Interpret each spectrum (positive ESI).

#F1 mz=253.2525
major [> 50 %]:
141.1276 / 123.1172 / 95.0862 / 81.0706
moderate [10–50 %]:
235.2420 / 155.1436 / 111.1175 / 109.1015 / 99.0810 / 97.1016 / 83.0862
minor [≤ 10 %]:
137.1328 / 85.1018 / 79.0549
Not annotated. Retention 626 s.

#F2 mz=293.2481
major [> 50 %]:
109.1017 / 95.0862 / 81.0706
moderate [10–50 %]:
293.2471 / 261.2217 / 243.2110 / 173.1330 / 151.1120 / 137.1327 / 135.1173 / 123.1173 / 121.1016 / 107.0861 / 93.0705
Composition C19H33O2+; not identified further. Likely class: Fatty Acyls. Confidence 1.00. Retention 627 s.
Assigned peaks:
- 81.0706 C6H9+
- 93.0705 C7H9+
- 95.0862 C7H11+ (loss of C12H22O2)
- 107.0861 C8H11+ (loss of C11H22O2)
- 109.1017 C8H13+ (loss of C11H20O2)
- 121.1016 C9H13+ (loss of C10H20O2)
- 123.1173 C9H15+ (loss of C10H18O2)
- 135.1173 C10H15+ (loss of C9H18O2)
- 137.1327 C10H17+ (loss of C9H16O2)
- 151.1120 C10H15O+ (loss of C9H18O)
- 243.2110 C18H27+ (loss of CH6O2)
- 261.2217 C18H29O+ (loss of CH4O)
- 293.2471 C19H33O2+ precursor

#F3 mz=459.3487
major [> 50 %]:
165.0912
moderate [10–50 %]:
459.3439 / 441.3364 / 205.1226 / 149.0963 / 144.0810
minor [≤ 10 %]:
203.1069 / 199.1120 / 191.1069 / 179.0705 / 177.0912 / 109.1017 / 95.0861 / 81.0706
Composition C29H47O4+; not identified further. Likely class: Prenol lipids. Confidence 1.00. Retention 634 s.
Assigned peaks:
- 81.0706 C6H9+
- 95.0861 C7H11+
- 109.1017 C8H13+
- 149.0963 C10H13O+
- 165.0912 C10H13O2+
- 177.0912 C11H13O2+
- 179.0705 C10H11O3+
- 191.1069 C12H15O2+
- 199.1120 C14H15O+
- 203.1069 C13H15O2+
- 205.1226 C13H17O2+
- 441.3364 C29H45O3+ (loss of H2O)
- 459.3439 C29H47O4+ precursor

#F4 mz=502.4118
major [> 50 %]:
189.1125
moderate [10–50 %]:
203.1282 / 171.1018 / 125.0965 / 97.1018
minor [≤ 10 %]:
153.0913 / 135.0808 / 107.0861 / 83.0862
Likely formula C28H52O6 ([M+NH4]+, ion C28H56NO6+). Likely class: Fatty Acyls. Confidence 0.94. Retention 642 s.
Assigned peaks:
- 83.0862 C6H11+
- 97.1018 C7H13+
- 107.0861 C8H11+
- 125.0965 C8H13O+
- 135.0808 C9H11O+
- 153.0913 C9H13O2+
- 171.1018 C9H15O3+
- 189.1125 C9H17O4+
- 203.1282 C10H19O4+

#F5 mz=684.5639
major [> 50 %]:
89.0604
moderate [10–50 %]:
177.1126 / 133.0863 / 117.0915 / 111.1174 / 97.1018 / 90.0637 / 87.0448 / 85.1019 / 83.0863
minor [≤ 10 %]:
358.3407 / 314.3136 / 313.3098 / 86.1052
Likely formula C36H74O10 ([M+NH4]+, ion C36H78NO10+). Likely class: Organooxygen compounds. Confidence 0.93. Retention 652 s.
Assigned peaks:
- 83.0863 C6H11+
- 85.1019 C6H13+
- 87.0448 C4H7O2+
- 97.1018 C7H13+
- 111.1174 C8H15+
- 117.0915 C6H13O2+
- 313.3098 C20H41O2+

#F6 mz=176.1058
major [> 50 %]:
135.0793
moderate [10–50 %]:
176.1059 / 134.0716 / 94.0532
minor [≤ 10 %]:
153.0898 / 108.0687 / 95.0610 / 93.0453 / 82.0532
Not annotated. Retention 659 s.

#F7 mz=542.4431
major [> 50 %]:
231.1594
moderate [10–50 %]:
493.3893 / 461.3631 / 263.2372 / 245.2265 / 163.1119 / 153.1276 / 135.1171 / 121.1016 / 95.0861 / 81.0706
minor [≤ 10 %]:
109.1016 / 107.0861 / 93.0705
Composition C31H60NO6+; not identified further. Likely class: Fatty Acyls. Confidence 0.99. Retention 661 s.
Assigned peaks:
- 81.0706 C6H9+
- 93.0705 C7H9+
- 95.0861 C7H11+
- 107.0861 C8H11+
- 109.1016 C8H13+
- 121.1016 C9H13+
- 135.1171 C10H15+
- 153.1276 C10H17O+
- 163.1119 C11H15O+
- 231.1594 C12H23O4+
- 245.2265 C18H29+
- 263.2372 C18H31O+
- 461.3631 C29H49O4+ (loss of C2H11NO2)
- 493.3893 C30H53O5+ (loss of CH7NO)

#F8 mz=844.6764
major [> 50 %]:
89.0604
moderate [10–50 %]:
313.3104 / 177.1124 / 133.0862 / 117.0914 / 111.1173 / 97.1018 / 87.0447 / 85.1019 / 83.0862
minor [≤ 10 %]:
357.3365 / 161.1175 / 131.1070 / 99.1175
Likely formula C44H90O13 ([M+NH4]+, ion C44H94NO13+). Likely class: Organooxygen compounds. Confidence 0.94. Retention 662 s.
Assigned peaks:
- 83.0862 C6H11+
- 85.1019 C6H13+
- 87.0447 C4H7O2+
- 97.1018 C7H13+
- 99.1175 C7H15+
- 111.1173 C8H15+
- 117.0914 C6H13O2+
- 131.1070 C7H15O2+
- 161.1175 C8H17O3+
- 313.3104 C20H41O2+
- 357.3365 C22H45O3+
Chance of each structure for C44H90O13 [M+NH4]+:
- CCCCCCCCCCCCCCOCC(C)OCC(C)OCC(C)OCC(C)OCC(C)OCC(C)OCCOCCOCCOCCOCCOCCO: 0.11
- none of these: 0.89

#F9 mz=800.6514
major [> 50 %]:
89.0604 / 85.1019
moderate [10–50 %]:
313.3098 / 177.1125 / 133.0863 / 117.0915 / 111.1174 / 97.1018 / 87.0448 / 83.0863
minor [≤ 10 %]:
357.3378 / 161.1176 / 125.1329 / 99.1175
Likely formula C42H86O12 ([M+NH4]+, ion C42H90NO12+). Confidence 0.92. Retention 667 s.
Assigned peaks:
- 83.0863 C6H11+
- 85.1019 C6H13+
- 87.0448 C4H7O2+
- 97.1018 C7H13+
- 99.1175 C7H15+
- 111.1174 C8H15+
- 117.0915 C6H13O2+
- 125.1329 C9H17+
- 161.1176 C8H17O3+
- 313.3098 C20H41O2+
- 357.3378 C22H45O3+
Chance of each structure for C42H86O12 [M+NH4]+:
- CCCCCCCCCCCCCCOCC(C)OCC(C)OCC(C)OCC(C)OCC(C)OCC(C)OCCOCCOCCOCCOCCO: 0.25
- none of these: 0.75

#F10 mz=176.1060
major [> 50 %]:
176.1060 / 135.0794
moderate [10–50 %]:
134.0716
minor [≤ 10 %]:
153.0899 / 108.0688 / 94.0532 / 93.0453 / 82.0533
No confident match or formula. Retention 668 s.

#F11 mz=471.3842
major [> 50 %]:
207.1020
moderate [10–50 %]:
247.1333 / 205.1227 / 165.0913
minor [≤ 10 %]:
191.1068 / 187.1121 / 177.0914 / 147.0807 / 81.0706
Composition C31H51O3+; not identified further. Likely class: Prenol lipids. Confidence 1.00. Retention 685 s.
Assigned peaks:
- 147.0807 C10H11O+
- 165.0913 C10H13O2+
- 177.0914 C11H13O2+
- 205.1227 C13H17O2+
- 207.1020 C12H15O3+
- 247.1333 C15H19O3+

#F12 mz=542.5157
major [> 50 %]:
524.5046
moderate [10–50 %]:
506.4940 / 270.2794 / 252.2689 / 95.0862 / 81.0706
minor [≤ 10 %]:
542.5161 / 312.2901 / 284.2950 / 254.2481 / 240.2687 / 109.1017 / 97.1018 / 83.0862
Likely formula C33H67NO4 ([M+H]+, ion C33H68NO4+). Likely class: Sphingolipids. Confidence 0.99. Retention 698 s.
Assigned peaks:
- 81.0706 C6H9+
- 83.0862 C6H11+
- 95.0862 C7H11+
- 97.1018 C7H13+
- 109.1017 C8H13+
- 240.2687 C16H34N+
- 252.2689 C17H34N+
- 254.2481 C16H32NO+
- 270.2794 C17H36NO+
- 284.2950 C18H38NO+
- 312.2901 C19H38NO2+
- 506.4940 C33H64NO2+ (loss of 2 H2O)
- 524.5046 C33H66NO3+ (loss of H2O)
- 542.5161 C33H68NO4+ precursor

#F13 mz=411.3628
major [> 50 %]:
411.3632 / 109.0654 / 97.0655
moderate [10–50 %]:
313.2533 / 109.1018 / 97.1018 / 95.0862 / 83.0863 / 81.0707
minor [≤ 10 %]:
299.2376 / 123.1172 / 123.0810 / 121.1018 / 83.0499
Level 3: related to the [M+H]+ ion of Brassicasterol, CC(C)C(C)C=CC(C)C1CCC2C3CC=C4CC(O)CCC4(C)C3CCC12C, with +C (+12.0000 Da). That gives C29H46O ([M+H]+). The formula is firmer than the structure. Retention 708 s.
Assigned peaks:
- 81.0707 C6H9+
- 83.0499 C5H7O+
- 83.0863 C6H11+
- 95.0862 C7H11+
- 97.0655 C6H9O+
- 97.1018 C7H13+
- 109.0654 C7H9O+
- 109.1018 C8H13+
- 121.1018 C9H13+
- 123.0810 C8H11O+
- 123.1172 C9H15+
- 411.3632 C29H47O+ precursor

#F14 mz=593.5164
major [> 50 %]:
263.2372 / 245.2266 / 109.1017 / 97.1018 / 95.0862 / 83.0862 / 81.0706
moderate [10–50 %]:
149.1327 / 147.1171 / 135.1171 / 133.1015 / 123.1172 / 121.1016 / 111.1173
Likely formula C37H68O5 ([M+H]+, ion C37H69O5+). Likely class: Fatty Acyls. Confidence 0.91. Retention 717 s.
Assigned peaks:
- 81.0706 C6H9+
- 83.0862 C6H11+
- 95.0862 C7H11+
- 97.1018 C7H13+
- 109.1017 C8H13+
- 111.1173 C8H15+
- 121.1016 C9H13+
- 123.1172 C9H15+
- 133.1015 C10H13+
- 135.1171 C10H15+
- 147.1171 C11H15+
- 149.1327 C11H17+
- 245.2266 C18H29+
- 263.2372 C18H31O+
Chance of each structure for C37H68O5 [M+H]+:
- CCCCCCC(O)CC=CCCCCCCCC(=O)OC(CC=CCCCCCCCC(=O)OC)CCCCCC: 0.23
- COC(=O)CCCCCCCC=CCCCCCCCCOC(=O)CCCCCCCC=CCCCCCCCCO (in silico): 0.03
- CCCCCCC=CCOC(=O)C(C)CCCCCCC(O)CCCCCCC(C)C(=O)OCC=CCCCCCC: 0.03
- none of these: 0.71

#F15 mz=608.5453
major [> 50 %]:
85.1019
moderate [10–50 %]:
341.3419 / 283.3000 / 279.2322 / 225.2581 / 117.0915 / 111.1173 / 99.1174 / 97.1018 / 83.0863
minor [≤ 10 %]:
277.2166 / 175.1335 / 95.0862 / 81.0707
Likely formula C34H70O7 ([M+NH4]+, ion C34H74NO7+). Likely class: Organooxygen compounds. Confidence 0.95. Retention 718 s.
Assigned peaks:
- 81.0707 C6H9+
- 83.0863 C6H11+
- 85.1019 C6H13+
- 95.0862 C7H11+
- 97.1018 C7H13+
- 99.1174 C7H15+
- 111.1173 C8H15+
- 117.0915 C6H13O2+
- 175.1335 C9H19O3+
- 225.2581 C16H33+
- 277.2166 C18H29O2+
- 279.2322 C18H31O2+
- 283.3000 C19H39O+
Chance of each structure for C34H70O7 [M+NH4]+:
- CCCCCCCCCCCCCCCCOCC(C)OCC(C)OCC(C)OCC(C)OCC(C)OCC(C)O (in silico): 0.21
- none of these: 0.79

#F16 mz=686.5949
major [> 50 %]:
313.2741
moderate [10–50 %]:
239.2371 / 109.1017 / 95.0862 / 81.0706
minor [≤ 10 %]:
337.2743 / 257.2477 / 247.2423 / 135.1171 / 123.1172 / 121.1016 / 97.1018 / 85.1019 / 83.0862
Best ion formula, uncertain: C40H80NO7+. Confidence 0.85. Retention 747 s.
Assigned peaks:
- 81.0706 C6H9+
- 83.0862 C6H11+
- 85.1019 C6H13+
- 95.0862 C7H11+
- 97.1018 C7H13+
- 109.1017 C8H13+
- 121.1016 C9H13+
- 123.1172 C9H15+
- 135.1171 C10H15+
- 239.2371 C16H31O+
- 247.2423 C18H31+
- 313.2741 C19H37O3+

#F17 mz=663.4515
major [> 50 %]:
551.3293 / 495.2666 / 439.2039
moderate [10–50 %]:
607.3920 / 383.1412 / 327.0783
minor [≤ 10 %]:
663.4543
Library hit: Tris(2,4-di-tert-butylphenyl)phosphate; C42H63O4P; [M+H]+; c1cc(OP(=O)(Oc2ccc(C(C)(C)C)cc2C(C)(C)C)Oc2ccc(C(C)(C)C)cc2C(C)(C)C)c(C(C)(C)C)cc1C(C)(C)C. Belongs to Organic acids and derivatives / Organic phosphoric acids and derivatives. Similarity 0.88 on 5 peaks. Retention 761 s.
Assigned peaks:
- 383.1412 C22H24O4P+
- 439.2039 C26H32O4P+
- 495.2666 C30H40O4P+ (loss of C12H24)
- 551.3293 C34H48O4P+ (loss of C8H16)
- 607.3920 C38H56O4P+ (loss of C4H8)
- 663.4543 C42H64O4P+ precursor

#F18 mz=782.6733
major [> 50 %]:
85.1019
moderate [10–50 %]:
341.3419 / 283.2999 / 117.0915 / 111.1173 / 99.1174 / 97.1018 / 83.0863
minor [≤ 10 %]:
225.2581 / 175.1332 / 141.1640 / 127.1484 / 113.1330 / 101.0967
Likely formula C43H88O10 ([M+NH4]+, ion C43H92NO10+). Likely class: Organooxygen compounds. Confidence 0.90. Retention 782 s.
Assigned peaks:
- 83.0863 C6H11+
- 85.1019 C6H13+
- 97.1018 C7H13+
- 99.1174 C7H15+
- 101.0967 C6H13O+
- 111.1173 C8H15+
- 113.1330 C8H17+
- 117.0915 C6H13O2+
- 127.1484 C9H19+
- 141.1640 C10H21+
- 175.1332 C9H19O3+
- 225.2581 C16H33+
- 283.2999 C19H39O+
- 341.3419 C22H45O2+
Chance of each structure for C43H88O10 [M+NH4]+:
- CCCCCCCCCCCCCCCCOCC(C)OCC(C)OCC(C)OCC(C)OCC(C)OCC(C)OCC(C)OCC(C)OCC(C)O (in silico): 0.19
- none of these: 0.81

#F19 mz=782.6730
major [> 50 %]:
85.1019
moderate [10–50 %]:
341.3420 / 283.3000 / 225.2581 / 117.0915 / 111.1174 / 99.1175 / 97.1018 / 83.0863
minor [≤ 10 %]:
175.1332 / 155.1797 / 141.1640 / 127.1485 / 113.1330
Likely formula C43H88O10 ([M+NH4]+, ion C43H92NO10+). Likely class: Organooxygen compounds. Confidence 0.90. Retention 794 s.
Assigned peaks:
- 83.0863 C6H11+
- 85.1019 C6H13+
- 97.1018 C7H13+
- 99.1175 C7H15+
- 111.1174 C8H15+
- 113.1330 C8H17+
- 117.0915 C6H13O2+
- 127.1485 C9H19+
- 141.1640 C10H21+
- 155.1797 C11H23+
- 175.1332 C9H19O3+
- 225.2581 C16H33+
- 283.3000 C19H39O+
- 341.3420 C22H45O2+
Chance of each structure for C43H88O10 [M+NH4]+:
- CCCCCCCCCCCCCCCCOCC(C)OCC(C)OCC(C)OCC(C)OCC(C)OCC(C)OCC(C)OCC(C)OCC(C)O (in silico): 0.19
- none of these: 0.81

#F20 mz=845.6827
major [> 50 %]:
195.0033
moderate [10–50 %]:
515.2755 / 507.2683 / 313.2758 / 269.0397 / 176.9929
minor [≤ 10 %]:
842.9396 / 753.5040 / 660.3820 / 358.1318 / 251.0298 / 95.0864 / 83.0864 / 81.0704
No annotation. Retention 825 s.

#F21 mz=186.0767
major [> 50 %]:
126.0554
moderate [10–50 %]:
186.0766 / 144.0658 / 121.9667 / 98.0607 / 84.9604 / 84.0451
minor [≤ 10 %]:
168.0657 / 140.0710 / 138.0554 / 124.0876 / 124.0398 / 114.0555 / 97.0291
Composition C8H12NO4+; not identified further. Confidence 1.00. Retention 831 s.
Assigned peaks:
- 84.0451 C4H6NO+ (loss of C4H6O3)
- 97.0291 C5H5O2+ (loss of C3H7NO2)
- 98.0607 C5H8NO+ (loss of C3H4O3)
- 114.0555 C5H8NO2+ (loss of C3H4O2)
- 124.0398 C6H6NO2+ (loss of C2H6O2)
- 126.0554 C6H8NO2+ (loss of C2H4O2)
- 138.0554 C7H8NO2+ (loss of CH4O2)
- 140.0710 C7H10NO2+ (loss of CH2O2)
- 144.0658 C6H10NO3+ (loss of C2H2O)
- 168.0657 C8H10NO3+ (loss of H2O)
- 186.0766 C8H12NO4+ precursor

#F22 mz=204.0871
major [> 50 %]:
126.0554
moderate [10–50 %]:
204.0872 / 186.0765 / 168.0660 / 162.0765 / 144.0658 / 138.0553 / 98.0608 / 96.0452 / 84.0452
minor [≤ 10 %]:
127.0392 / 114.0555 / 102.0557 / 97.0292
C8H15NO6, seen as [M+H-H2O]+. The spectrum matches N-acetylglucosamine, CC(=O)NC1C(O)OC(CO)C(O)C1O (MSI level 2). Alternative with the same formula: N-Acetyl-D-Mannosamine (CC(=O)NC(C=O)C(O)C(O)C(O)CO). (Organic oxygen compounds / Organooxygen compounds). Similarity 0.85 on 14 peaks. Retention 831 s.
Assigned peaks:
- 84.0452 C4H6NO+ (loss of C4H8O4)
- 96.0452 C5H6NO+ (loss of C3H8O4)
- 97.0292 C5H5O2+ (loss of C3H9NO3)
- 98.0608 C5H8NO+ (loss of C3H6O4)
- 114.0555 C5H8NO2+ (loss of C3H6O3)
- 126.0554 C6H8NO2+ (loss of C2H6O3)
- 127.0392 C6H7O3+ (loss of C2H7NO2)
- 138.0553 C7H8NO2+ (loss of CH6O3)
- 144.0658 C6H10NO3+ (loss of C2H4O2)
- 162.0765 C6H12NO4+ (loss of C2H2O)
- 168.0660 C8H10NO3+ (loss of 2 H2O)
- 186.0765 C8H12NO4+ (loss of H2O)
- 204.0872 C8H14NO5+ precursor

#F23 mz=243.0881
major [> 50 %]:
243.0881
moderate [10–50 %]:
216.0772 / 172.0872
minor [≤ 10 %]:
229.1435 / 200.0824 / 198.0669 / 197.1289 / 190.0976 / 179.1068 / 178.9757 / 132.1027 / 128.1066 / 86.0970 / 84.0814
C12H10N4O2, seen as [M+H]+. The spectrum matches lumichrome, Cc1cc2nc3[nH]c(=O)[nH]c(=O)c3nc2cc1C (MSI level 2). (Organoheterocyclic compounds / Pteridines and derivatives). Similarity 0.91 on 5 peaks. Retention 836 s.
Assigned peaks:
- 172.0872 C10H10N3+ (loss of C2HNO2)
- 198.0669 C11H8N3O+ (loss of CH3NO)
- 200.0824 C11H10N3O+ (loss of HNCO)
- 216.0772 C11H10N3O2+ (loss of HCN)
- 243.0881 C12H11N4O2+ precursor

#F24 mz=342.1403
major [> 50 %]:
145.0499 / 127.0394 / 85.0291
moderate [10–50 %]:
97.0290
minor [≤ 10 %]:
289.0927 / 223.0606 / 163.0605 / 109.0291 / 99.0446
Likely formula C12H20O10 ([M+NH4]+, ion C12H24NO10+). Confidence 1.00. Retention 838 s.
Assigned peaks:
- 85.0291 C4H5O2+
- 97.0290 C5H5O2+
- 99.0446 C5H7O2+
- 109.0291 C6H5O2+
- 127.0394 C6H7O3+
- 145.0499 C6H9O4+ (loss of C6H15NO6)
- 163.0605 C6H11O5+ (loss of C6H13NO5)
- 223.0606 C11H11O5+ (loss of CH13NO5)
Chance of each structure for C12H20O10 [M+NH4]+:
- bis-fructose 2',1:2,1'-dianhydride, OCC1OC2(COC3(CO2)OC(CO)C(O)C3O)C(O)C1O: 0.11
- OCC1OC(O)C(O)C(O)C1OC1OC2COC(C2O)C1O: 0.10
- OCC1OC2OCC3(OCC(O)C(O)C3O)OC2C(O)C1O: 0.10
- OCC1OC2OC3C(OC(CO)C(O)C3O)OC2C(O)C1O: 0.10
- OCC1OC2OCC3(OC(CO)C(O)C3O)OC2C(O)C1O: 0.09
- none of these: 0.50

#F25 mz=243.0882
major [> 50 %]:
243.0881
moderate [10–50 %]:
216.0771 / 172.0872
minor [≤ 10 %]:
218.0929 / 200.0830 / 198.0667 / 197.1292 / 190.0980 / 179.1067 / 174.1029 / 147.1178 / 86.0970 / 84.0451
Putatively lumichrome (C12H10N4O2, [M+H]+): Cc1cc2nc3[nH]c(=O)[nH]c(=O)c3nc2cc1C. Class: Organoheterocyclic compounds / Pteridines and derivatives. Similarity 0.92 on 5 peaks. Retention 841 s.
Assigned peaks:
- 172.0872 C10H10N3+ (loss of C2HNO2)
- 198.0667 C11H8N3O+ (loss of CH3NO)
- 200.0830 C11H10N3O+ (loss of HNCO)
- 216.0771 C11H10N3O2+ (loss of HCN)
- 243.0881 C12H11N4O2+ precursor

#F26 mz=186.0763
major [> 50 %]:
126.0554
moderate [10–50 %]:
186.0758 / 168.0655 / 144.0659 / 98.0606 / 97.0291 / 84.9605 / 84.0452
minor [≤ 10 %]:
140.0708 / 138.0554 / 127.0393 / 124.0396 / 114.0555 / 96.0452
Composition C8H12NO4+; not identified further. Confidence 1.00. Retention 841 s.
Assigned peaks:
- 84.0452 C4H6NO+ (loss of C4H6O3)
- 96.0452 C5H6NO+ (loss of C3H6O3)
- 97.0291 C5H5O2+ (loss of C3H7NO2)
- 98.0606 C5H8NO+ (loss of C3H4O3)
- 114.0555 C5H8NO2+ (loss of C3H4O2)
- 124.0396 C6H6NO2+ (loss of C2H6O2)
- 126.0554 C6H8NO2+ (loss of C2H4O2)
- 127.0393 C6H7O3+ (loss of C2H5NO)
- 138.0554 C7H8NO2+ (loss of CH4O2)
- 140.0708 C7H10NO2+ (loss of CH2O2)
- 144.0659 C6H10NO3+ (loss of C2H2O)
- 168.0655 C8H10NO3+ (loss of H2O)
- 186.0758 C8H12NO4+ precursor

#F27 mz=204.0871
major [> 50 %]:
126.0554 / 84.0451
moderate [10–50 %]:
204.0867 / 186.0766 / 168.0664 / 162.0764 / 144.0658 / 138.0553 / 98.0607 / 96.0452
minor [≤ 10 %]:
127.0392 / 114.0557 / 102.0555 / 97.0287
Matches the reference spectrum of N-acetylglucosamine. Formula C8H15NO6, ion [M+H-H2O]+, structure CC(=O)NC1C(O)OC(CO)C(O)C1O. Alternative with the same formula: N-Acetyl-D-Mannosamine (CC(=O)NC(C=O)C(O)C(O)C(O)CO). Compound class: Organic oxygen compounds > Organooxygen compounds. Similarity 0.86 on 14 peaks. Retention 842 s.
Assigned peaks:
- 84.0451 C4H6NO+ (loss of C4H8O4)
- 96.0452 C5H6NO+ (loss of C3H8O4)
- 97.0287 C5H5O2+ (loss of C3H9NO3)
- 98.0607 C5H8NO+ (loss of C3H6O4)
- 114.0557 C5H8NO2+ (loss of C3H6O3)
- 126.0554 C6H8NO2+ (loss of C2H6O3)
- 127.0392 C6H7O3+ (loss of C2H7NO2)
- 138.0553 C7H8NO2+ (loss of CH6O3)
- 144.0658 C6H10NO3+ (loss of C2H4O2)
- 162.0764 C6H12NO4+ (loss of C2H2O)
- 168.0664 C8H10NO3+ (loss of 2 H2O)
- 186.0766 C8H12NO4+ (loss of H2O)
- 204.0867 C8H14NO5+ precursor

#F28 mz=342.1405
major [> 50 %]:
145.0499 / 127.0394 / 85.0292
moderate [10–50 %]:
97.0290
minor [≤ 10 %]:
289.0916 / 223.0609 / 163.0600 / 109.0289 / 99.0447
Likely formula C12H20O10 ([M+NH4]+, ion C12H24NO10+). Confidence 1.00. Retention 843 s.
Assigned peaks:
- 85.0292 C4H5O2+
- 97.0290 C5H5O2+
- 99.0447 C5H7O2+
- 109.0289 C6H5O2+
- 127.0394 C6H7O3+
- 145.0499 C6H9O4+ (loss of C6H15NO6)
- 163.0600 C6H11O5+ (loss of C6H13NO5)
- 223.0609 C11H11O5+ (loss of CH13NO5)
Chance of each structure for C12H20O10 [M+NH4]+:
- bis-fructose 2',1:2,1'-dianhydride, OCC1OC2(COC3(CO2)OC(CO)C(O)C3O)C(O)C1O: 0.11
- OCC1OC(O)C(O)C(O)C1OC1OC2COC(C2O)C1O: 0.10
- OCC1OC2OCC3(OCC(O)C(O)C3O)OC2C(O)C1O: 0.10
- OCC1OC2OC3C(OC(CO)C(O)C3O)OC2C(O)C1O: 0.10
- OCC1OC2OCC3(OC(CO)C(O)C3O)OC2C(O)C1O: 0.09
- none of these: 0.50

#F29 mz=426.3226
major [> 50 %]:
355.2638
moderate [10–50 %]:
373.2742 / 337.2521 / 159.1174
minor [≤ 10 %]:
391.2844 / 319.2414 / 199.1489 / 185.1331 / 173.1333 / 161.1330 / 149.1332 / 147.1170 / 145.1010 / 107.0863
[M+NH4]+ of C24H40O5: Muricholic acid, CC(CCC(=O)O)C1CCC2C3C(O)C(O)C4CC(O)CCC4(C)C3CCC12C, or an isomer much like it. Likely class: Steroids and steroid derivatives. Confidence 0.92. Retention 846 s.
Assigned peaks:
- 107.0863 C8H11+
- 145.1010 C11H13+
- 147.1170 C11H15+
- 149.1332 C11H17+
- 159.1174 C12H15+
- 161.1330 C12H17+
- 173.1333 C13H17+
- 185.1331 C14H17+
- 199.1489 C15H19+
- 337.2521 C24H33O+ (loss of H11NO4)
- 355.2638 C24H35O2+ (loss of H9NO3)
- 373.2742 C24H37O3+ (loss of 2 H2O + NH3)
- 391.2844 C24H39O4+ (loss of H2O + NH3)
Chance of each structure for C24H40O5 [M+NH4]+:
- Muricholic acid, CC(CCC(=O)O)C1CCC2C3C(O)C(O)C4CC(O)CCC4(C)C3CCC12C: 0.35
- CC(CCC(=O)O)C1CCC2C3C(O)CC4CC(O)CCC4(C)C3C(O)CC12C: 0.05
- none of these: 0.60

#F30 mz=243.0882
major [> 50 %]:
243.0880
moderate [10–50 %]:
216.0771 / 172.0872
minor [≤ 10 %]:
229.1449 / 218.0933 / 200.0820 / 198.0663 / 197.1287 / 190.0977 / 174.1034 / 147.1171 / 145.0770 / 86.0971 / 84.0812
[M+H]+ of lumichrome (C12H10N4O2); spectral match. Cc1cc2nc3[nH]c(=O)[nH]c(=O)c3nc2cc1C. Compound class: Organoheterocyclic compounds > Pteridines and derivatives. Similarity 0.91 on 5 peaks. Retention 846 s.
Assigned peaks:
- 172.0872 C10H10N3+ (loss of C2HNO2)
- 198.0663 C11H8N3O+ (loss of CH3NO)
- 200.0820 C11H10N3O+ (loss of HNCO)
- 216.0771 C11H10N3O2+ (loss of HCN)
- 243.0880 C12H11N4O2+ precursor

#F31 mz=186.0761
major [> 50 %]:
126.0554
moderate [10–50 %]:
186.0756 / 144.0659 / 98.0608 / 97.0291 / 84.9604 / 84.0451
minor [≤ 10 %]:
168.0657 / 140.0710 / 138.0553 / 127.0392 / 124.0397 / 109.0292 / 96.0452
Composition C8H12NO4+; not identified further. Confidence 1.00. Retention 847 s.
Assigned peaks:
- 84.0451 C4H6NO+ (loss of C4H6O3)
- 96.0452 C5H6NO+ (loss of C3H6O3)
- 97.0291 C5H5O2+ (loss of C3H7NO2)
- 98.0608 C5H8NO+ (loss of C3H4O3)
- 109.0292 C6H5O2+ (loss of C2H7NO2)
- 124.0397 C6H6NO2+ (loss of C2H6O2)
- 126.0554 C6H8NO2+ (loss of C2H4O2)
- 127.0392 C6H7O3+ (loss of C2H5NO)
- 138.0553 C7H8NO2+ (loss of CH4O2)
- 140.0710 C7H10NO2+ (loss of CH2O2)
- 144.0659 C6H10NO3+ (loss of C2H2O)
- 168.0657 C8H10NO3+ (loss of H2O)
- 186.0756 C8H12NO4+ precursor

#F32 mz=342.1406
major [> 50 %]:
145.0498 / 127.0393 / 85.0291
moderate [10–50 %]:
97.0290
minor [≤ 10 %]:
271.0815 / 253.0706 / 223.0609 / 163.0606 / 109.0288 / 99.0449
Likely formula C12H20O10 ([M+NH4]+, ion C12H24NO10+). Confidence 1.00. Retention 848 s.
Assigned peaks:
- 85.0291 C4H5O2+
- 97.0290 C5H5O2+
- 99.0449 C5H7O2+
- 109.0288 C6H5O2+
- 127.0393 C6H7O3+
- 145.0498 C6H9O4+ (loss of C6H15NO6)
- 163.0606 C6H11O5+ (loss of C6H13NO5)
Chance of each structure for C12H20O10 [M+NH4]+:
- bis-fructose 2',1:2,1'-dianhydride, OCC1OC2(COC3(CO2)OC(CO)C(O)C3O)C(O)C1O: 0.11
- OCC1OC(O)C(O)C(O)C1OC1OC2COC(C2O)C1O: 0.10
- OCC1OC2OCC3(OCC(O)C(O)C3O)OC2C(O)C1O: 0.10
- OCC1OC2OC3C(OC(CO)C(O)C3O)OC2C(O)C1O: 0.10
- OCC1OC2OCC3(OC(CO)C(O)C3O)OC2C(O)C1O: 0.09
- none of these: 0.50

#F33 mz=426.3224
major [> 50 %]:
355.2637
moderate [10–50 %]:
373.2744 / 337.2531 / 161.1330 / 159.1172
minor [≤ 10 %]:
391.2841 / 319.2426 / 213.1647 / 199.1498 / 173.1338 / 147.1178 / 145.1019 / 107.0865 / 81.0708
[M+NH4]+ of C24H40O5: Muricholic acid, CC(CCC(=O)O)C1CCC2C3C(O)C(O)C4CC(O)CCC4(C)C3CCC12C, or an isomer much like it. Likely class: Steroids and steroid derivatives. Confidence 0.94. Retention 851 s.
Assigned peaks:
- 81.0708 C6H9+
- 107.0865 C8H11+
- 145.1019 C11H13+
- 147.1178 C11H15+
- 159.1172 C12H15+
- 161.1330 C12H17+
- 173.1338 C13H17+
- 199.1498 C15H19+
- 213.1647 C16H21+
- 337.2531 C24H33O+ (loss of H11NO4)
- 355.2637 C24H35O2+ (loss of H9NO3)
- 373.2744 C24H37O3+ (loss of 2 H2O + NH3)
- 391.2841 C24H39O4+ (loss of H2O + NH3)
Chance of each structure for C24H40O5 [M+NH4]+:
- Muricholic acid, CC(CCC(=O)O)C1CCC2C3C(O)C(O)C4CC(O)CCC4(C)C3CCC12C: 0.36
- CC(CCC(=O)O)C1CCC2C3C(O)CC4CC(O)CCC4(C)C3C(O)CC12C: 0.05
- none of these: 0.59

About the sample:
Organism: Mus musculus
Acquired on: Q Exactive
Study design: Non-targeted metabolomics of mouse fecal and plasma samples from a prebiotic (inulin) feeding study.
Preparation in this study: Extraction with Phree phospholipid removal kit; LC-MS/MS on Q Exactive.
Extract: Phree phospholipid removal kit
Treatment: inulin prebiotic
Material: feces
Data set: Plasma and Fecal Samples
MassIVE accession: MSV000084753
